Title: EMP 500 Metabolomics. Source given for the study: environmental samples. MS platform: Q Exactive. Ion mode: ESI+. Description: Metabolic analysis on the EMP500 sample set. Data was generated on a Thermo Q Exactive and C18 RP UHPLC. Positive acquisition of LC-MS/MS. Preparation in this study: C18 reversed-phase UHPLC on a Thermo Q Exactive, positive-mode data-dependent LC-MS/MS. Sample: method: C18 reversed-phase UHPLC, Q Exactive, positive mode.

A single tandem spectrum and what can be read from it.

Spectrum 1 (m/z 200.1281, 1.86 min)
(57.0704 7.7) <C4H9+ (C6H9NO3 lost)>,
(59.0496 35.4) <C3H7O+ (C7H11NO2 lost)>,
(79.0544 5.5) <C6H7+ (C4H11NO3 lost)>,
(81.0700 4.8) <C6H9+ (C4H9NO3 lost)>,
(95.0855 12.0) <C7H11+ (C3H7NO3 lost)>,
(97.0648 6.6) <C6H9O+ (C4H9NO2 lost)>,
(123.0805 9.4) <C8H11O+ (C2H7NO2 lost)>,
(125.0598 100.0) <C7H9O2+ (C3H9NO lost)>,
(127.0389 8.8) <C6H7O3+ (C4H11N lost)>,
(128.9508 9.3),
(146.9613 6.4),
(158.9614 3.8),
(165.0912 8.1) <C10H13O2+ (H2O + NH3 lost)>,
(183.1017 4.8) <C10H15O3+ (NH3 lost)>

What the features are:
1 (200.1281): C10H18NO3+; most likely C10H14O3 as [M+NH4]+. No structure assigned.
